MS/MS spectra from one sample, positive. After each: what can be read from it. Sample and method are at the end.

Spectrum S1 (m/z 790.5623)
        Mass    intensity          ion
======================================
     490.395           33
     491.401           55
     492.411           68
     493.417           72
     494.427           24
     495.430           20
     517.419           29
     518.427           53
     519.430           63
     547.463           25
     548.476           22 C31H67NO4P+
     549.479           33
     573.482           31  C37H65O4+
     574.490           69
     575.494          100
     577.510           22
     601.510           42
     602.523           34 C35H73NO4P+
     603.523           61
     605.546           94  C39H73O4+
     773.649           76
     790.557           53 C42H81NO10P+ precursor
Result: PS 36:1, C42H80NO10P, [M+H]+; phosphatidylserine by its class-specific fragments. Sum composition; the individual chains are not resolved. RT = 9.4 min

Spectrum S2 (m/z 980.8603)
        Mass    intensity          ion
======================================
     315.269            1   C22H35O+
     599.504            1  C39H67O4+
     603.532            4  C39H71O4+
     605.552            3
     625.521            1  C41H69O4+
     629.552            1  C41H73O4+
     631.564            9  C41H75O4+
     633.574            1
     653.547            7  C43H73O4+
     657.579            1  C43H77O4+
     679.569            3 C41H77NO6+•
     681.581           12  C45H77O4+
     683.600            2
     685.613            1  C45H81O4+
     945.802            1
     945.838            1
     963.836           14 C63H111O6+ (NH3 lost)
     980.862          100 C63H114NO6+ precursor
Result: [M+NH4]+ of TG 60:6, C63H110O6 (rule-based lipid annotation). RT = 10.8 min

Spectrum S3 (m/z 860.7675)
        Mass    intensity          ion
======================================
      88.113            7
     184.072            4
     561.449            5  C35H61O5+
     573.485            4  C37H65O4+
     575.504           18  C37H67O4+
     601.518          100  C39H69O4+
     603.532           14  C39H71O4+
     843.707            6
Result: C54H102NO6+; most likely C54H98O6 as [M+NH4]+. No structure assigned. Confidence 0.98. RT = 9.7 min

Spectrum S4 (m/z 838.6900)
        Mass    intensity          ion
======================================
     337.275            1  C21H37O3+
     491.410            1  C31H55O4+
     517.423            2  C33H57O4+
     519.440            1  C33H59O4+
     541.422            7  C35H57O4+
     543.437            6  C35H59O4+
     545.457            1  C35H61O4+
     547.472            1  C35H63O4+
     549.489            2
     551.499            3  C35H67O4+
     565.483            4  C35H65O5+
     567.437            1  C37H59O4+
     571.473            3  C37H63O4+
     573.488            1  C37H65O4+
     577.516           10  C37H69O4+
     595.472            2  C39H63O4+
     597.488           12  C39H65O4+
     599.503           12  C39H67O4+
     779.606            2
     803.655            1 C53H87O5+ (H2O + NH3 lost)
     821.666            6 C53H89O6+ (NH3 lost)
     838.690          100 C53H92NO6+ precursor
Result: triacylglycerol; TG 50:7; C53H88O6; [M+NH4]+. RT = 9.4 min

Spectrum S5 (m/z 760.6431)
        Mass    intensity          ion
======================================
     184.073          100
     437.360            7  C27H49O4+
     461.362           15  C29H49O4+
     463.378           47  C29H51O4+
     465.394           19  C29H53O4+
     487.378            8  C31H51O4+
     489.393           55  C31H53O4+
     491.410            5  C31H55O4+
     515.410            7  C33H55O4+
     517.424            8  C33H57O4+
     519.439           11  C33H59O4+
     521.456            6  C33H61O4+
     543.442            4  C35H59O4+
     545.458           16  C35H61O4+
     547.471           10  C35H63O4+
     571.470            8  C37H63O4+
     573.488           96  C37H65O4+
     599.502           13  C39H67O4+
     601.521           11  C39H69O4+
     627.531            8  C41H71O4+
     725.615            7
     743.618           25 C47H83O6+ (NH3 lost)
Result: Level 3: TG 44:4 | C47H82O6 | [M+NH4]+. RT = 9.1 min

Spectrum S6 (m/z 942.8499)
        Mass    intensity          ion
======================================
     599.501            4  C39H67O4+
     601.517            4  C39H69O4+
     603.537            1  C39H71O4+
     605.547            2  C39H73O4+
     615.532            4  C40H71O4+
     617.550            4  C40H73O4+
     619.565            3  C40H75O4+
     627.536            3  C41H71O4+
     629.548            6  C41H73O4+
     631.562            1  C41H75O4+
     641.546            2  C42H73O4+
     643.562           11  C42H75O4+
     645.576           13  C42H77O4+
     647.592            1  C42H79O4+
     655.567            1  C43H75O4+
     907.804            1 C60H107O5+ (H2O + NH3 lost)
     925.820            8 C60H109O6+ (NH3 lost)
     942.846          100 C60H112NO6+ precursor
Result: Lipid: TG 57:4 (C60H108O6, [M+NH4]+). RT = 10.8 min

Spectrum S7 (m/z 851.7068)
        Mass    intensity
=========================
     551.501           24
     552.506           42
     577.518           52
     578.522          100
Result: Tentative composition C53H96NaO6+. RT = 11.3 min

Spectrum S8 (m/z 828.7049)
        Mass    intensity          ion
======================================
     337.272            1  C21H37O3+
     529.425            2  C34H57O4+
     531.437           14  C34H59O4+
     533.454            9  C34H61O4+
     543.441            2  C35H59O4+
     545.457            2  C35H61O4+
     547.468            2  C35H63O4+
     557.457            6  C36H61O4+
     559.471            2  C36H63O4+
     561.491            2
     571.470            5  C37H63O4+
     573.486            6  C37H65O4+
     583.469            2  C38H63O4+
     585.490            3  C38H65O4+
     587.503            4  C38H67O4+
     589.521            1  C38H69O4+
     597.483            3  C39H65O4+
     599.502           10  C39H67O4+
     601.516            4  C39H69O4+
     810.687            1
     811.679           11 C52H91O6+ (NH3 lost)
     828.705          100 C52H94NO6+ precursor
Result: [M+NH4]+ of TG 49:5, C52H90O6 (rule-based lipid annotation). RT = 9.6 min

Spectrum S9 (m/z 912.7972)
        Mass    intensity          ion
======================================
      88.113           13
     575.504            4  C37H67O4+
     599.497            6  C39H67O4+
     601.518          100  C39H69O4+
     603.531           19  C39H71O4+
     613.484            7  C39H65O5+
     615.492            6  C39H67O5+
     877.725            4
     895.737           37
Result: C58H106NO6+; most likely C58H102O6 as [M+NH4]+. No structure assigned. Likely class: Glycerolipids. Confidence 0.98. RT = 9.8 min

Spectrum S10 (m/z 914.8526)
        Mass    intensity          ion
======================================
     565.554           16  C37H73O3+
     591.567            5  C39H75O3+
     599.498           15
     601.516           24  C39H69O4+
     603.533            6  C39H71O4+
     615.548           39
     617.582          100  C41H77O3+
     619.600           16  C41H79O3+
     629.546            5  C41H73O4+
     641.586           10  C43H77O3+
     643.606            4
     897.812           66
     911.808            6
Result: Ion formula C59H112NO5+; adduct and structure open. This ion alone may not settle the call. Confidence 0.91. RT = 11.1 min

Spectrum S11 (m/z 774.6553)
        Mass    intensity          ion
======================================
     184.071            4
     337.274            2  C21H37O3+
     339.288            3  C21H39O3+
     475.378            3  C30H51O4+
     477.393            9  C30H53O4+
     489.393            2  C31H53O4+
     503.410           10  C32H55O4+
     533.452            2  C34H61O4+
     547.466            1
     559.468            2  C36H63O4+
     573.486           26  C37H65O4+
     575.507            3
     587.503            4  C38H67O4+
     601.519           11  C39H69O4+
     603.534            4  C39H71O4+
     633.596            1   C45H77O+
     659.589            2
     757.614            2
     774.657          100 C48H88NO6+ precursor
Result: Level 3: TG 45:4 | C48H84O6 | [M+NH4]+. RT = 9.3 min

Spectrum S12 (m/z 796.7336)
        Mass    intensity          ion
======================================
     523.472           84  C33H63O4+
     551.502           45  C35H67O4+
     796.738          100 C49H98NO6+ precursor
Result: C49H98NO6+; most likely C49H94O6 as [M+NH4]+. No structure assigned. Confidence 0.97. RT = 10.4 min

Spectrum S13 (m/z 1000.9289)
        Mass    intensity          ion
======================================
     601.517           15  C39H69O4+
     603.539            1
     701.642           18  C46H85O4+
     703.659           19  C46H87O4+
     983.919            2 C64H121NO5+•
     997.707            1
    1000.927          100 C64H122NO6+ precursor
Result: Level 3: TG 61:3 | C64H118O6 | [M+NH4]+. RT = 11.5 min

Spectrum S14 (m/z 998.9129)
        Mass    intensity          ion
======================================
     599.507           11
     601.506            1
     601.528            1
     603.544            1
     613.526            1
     615.526            1
     627.527            1
     675.628            1  C44H83O4+
     699.626            3  C46H83O4+
     701.644           13  C46H85O4+
     703.653            1  C46H87O4+
     703.673            2
     725.618            1
     853.704            1
     880.752            1
     913.793            1
     940.855            2
     963.877            1 C64H115O5+ (H2O + NH3 lost)
     981.893            7
     998.907          100 C64H120NO6+ precursor
Result: Ion formula C64H120NO6+; adduct and structure open. Confidence 0.99. RT = 11.3 min

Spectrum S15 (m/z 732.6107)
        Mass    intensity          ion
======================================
     184.073            2
     261.218            1
     263.238            1   C18H31O+
     339.291            1
     340.296            1
     407.313            6  C25H43O4+
     409.330            4  C25H45O4+
     433.329            7  C27H45O4+
     435.346           21  C27H47O4+
     437.363            7  C27H49O4+
     461.361            1  C29H49O4+
     599.502           18  C39H67O4+
     627.531           10  C41H71O4+
     697.574            2 C45H77O5+ (H2O + NH3 lost)
     715.586           12 C45H79O6+ (NH3 lost)
     732.611          100 C45H82NO6+ precursor
Result: Level 3: TG 42:4 | C45H78O6 | [M+NH4]+. RT = 8.7 min

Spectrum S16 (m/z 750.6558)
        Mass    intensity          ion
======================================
     313.273            3  C19H37O3+
     339.287            3  C21H39O3+
     423.347            5  C26H47O4+
     451.375           10  C28H51O4+
     453.392           12  C28H53O4+
     463.377            2  C29H51O4+
     465.391            2  C29H53O4+
     477.392           15  C30H53O4+
     479.409            5  C30H55O4+
     491.409            4  C31H55O4+
     505.422            2  C32H57O4+
     521.456            3  C33H61O4+
     535.472            3  C34H63O4+
     549.486            8  C35H65O4+
     561.490            2
     563.501            4  C36H67O4+
     575.500           16  C37H67O4+
     577.515           15  C37H69O4+
     589.517            2  C38H69O4+
     603.531            2  C39H71O4+
     631.564            6  C41H75O4+
     750.658          100 C46H88NO6+ precursor
Result: Level 3: TG 43:2 | C46H84O6 | [M+NH4]+. RT = 9.5 min

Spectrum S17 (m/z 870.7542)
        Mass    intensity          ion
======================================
     237.219            5   C16H29O+
     245.225            6    C18H29+
     261.220           12   C18H29O+
     263.235           25   C18H31O+
     311.257            9  C19H35O3+
     319.263            5  C21H35O2+
     337.273           11  C21H37O3+
     339.289            4  C21H39O3+
     571.469           38  C37H63O4+
     573.484           99  C37H65O4+
     574.870            7
     575.242            5
     575.497           32
     597.485           24  C39H65O4+
     599.499           81  C39H67O4+
     601.509           24 C38H67NO4+•
     835.715           25 C55H95O5+ (H2O + NH3 lost)
     853.723          100 C55H97O6+ (NH3 lost)
     867.977           12
     870.750           68 C55H100NO6+ precursor
Result: Ion formula C55H100NO6+; adduct and structure open. Likely class: Glycerolipids. Confidence 1.00. RT = 10.0 min

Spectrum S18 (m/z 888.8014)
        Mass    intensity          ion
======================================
      88.113           90
     184.073           13  C9H12O4+•
     339.290            5  C21H39O3+
     573.486            4  C37H65O4+
     575.500           53  C37H67O4+
     577.517          100  C37H69O4+
     589.482           10  C37H65O5+
     601.516           35  C39H69O4+
     603.531           63  C39H71O4+
     615.492            6
     629.550            6  C41H73O4+
     871.730           42
Result: Ion formula C56H106NO6+; adduct and structure open. Confidence 0.97. RT = 9.9 min

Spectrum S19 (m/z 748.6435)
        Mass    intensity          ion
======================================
     184.074            1
     311.259            1  C19H35O3+
     339.290            2  C21H39O3+
     421.329            4  C26H45O4+
     423.346            6  C26H47O4+
     449.363            9  C28H49O4+
     451.379           11  C28H51O4+
     463.378            1  C29H51O4+
     475.362            1
     477.395            5  C30H53O4+
     489.392            1  C31H53O4+
     491.410            1  C31H55O4+
     547.474            2  C35H63O4+
     561.486            2  C36H65O4+
     573.483            3  C37H65O4+
     575.505            6  C37H67O4+
     587.504            2  C38H67O4+
     601.515            6  C39H69O4+
     629.549           13  C41H73O4+
     633.583            1
     731.618            4 C46H83O6+ (NH3 lost)
     748.643          100 C46H86NO6+ precursor
Result: [M+NH4]+ of TG 43:3, C46H82O6 (rule-based lipid annotation). Only the total of carbons and double bonds is known. RT = 9.2 min

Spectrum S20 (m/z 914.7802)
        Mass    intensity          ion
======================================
     597.487           13  C39H65O4+
     599.503           13  C39H67O4+
     601.513           10  C39H69O4+
     879.741          100 C57H99O6+ (H2O + NH3 lost)
     897.746            4 C57H101O7+ (NH3 lost)
     914.775           60 C57H104NO7+ precursor
Result: C57H104NO7+; most likely C57H100O7 as [M+NH4]+. No structure assigned. Confidence 0.98. RT = 9.1 min

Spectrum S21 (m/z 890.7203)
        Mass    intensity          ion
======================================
     573.485            4  C37H65O4+
     575.502           48  C37H67O4+
     577.517           40  C37H69O4+
     589.481            7  C37H65O5+
     590.487            5
     591.496          100  C37H67O5+
     593.508           19  C37H69O5+
     595.467           23  C39H63O4+
     601.514           16  C39H69O4+
     603.534           41  C39H71O4+
     616.500            6
     617.511           72  C39H69O5+
     619.527           23  C39H71O5+
     855.737           13
     873.742           47
Result: Level 3: TG 54:9 | C57H92O6 | [M+NH4]+. RT = 9.5 min

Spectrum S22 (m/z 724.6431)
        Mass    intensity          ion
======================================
     423.346           35  C26H47O4+
     425.360           28  C26H49O4+
     451.371            3
     523.475            5
     551.502            3  C35H67O4+
     605.550           42  C39H73O4+
     689.643            2
     724.644          100 C44H86NO6+ precursor
Result: triacylglycerol; TG 41:1; C44H82O6; [M+NH4]+. RT = 9.5 min

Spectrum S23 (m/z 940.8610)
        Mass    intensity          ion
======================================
      59.063            5
     313.258            5
     591.568           31  C39H75O3+
     593.584          100  C39H77O3+
     594.589           10
     595.593            9
     601.515           40  C39H69O4+
     619.598           14  C41H79O3+
     625.518           13
     626.518            5
     627.525            6
     639.570           23  C43H75O3+
     641.579           15
     643.599            9  C43H79O3+
     653.548            8
     667.605           25
     669.618            4  C45H81O3+
     855.730           11
     880.744            7
     882.762           23
     923.831           91
     937.839            5
Result: Ion formula C61H114NO5+; adduct and structure open. Likely class: Glycerolipids. Confidence 0.92. RT = 11.2 min

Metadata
Organism or sample type: Mus musculus
Study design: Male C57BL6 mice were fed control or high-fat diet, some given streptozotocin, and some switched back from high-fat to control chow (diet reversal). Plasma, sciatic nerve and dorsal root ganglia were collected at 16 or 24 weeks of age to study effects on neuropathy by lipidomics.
Sample metadata: treatment: high-fat diet; time: 24 weeks of age; strain: C57BL/6; material: sciatic nerve
Data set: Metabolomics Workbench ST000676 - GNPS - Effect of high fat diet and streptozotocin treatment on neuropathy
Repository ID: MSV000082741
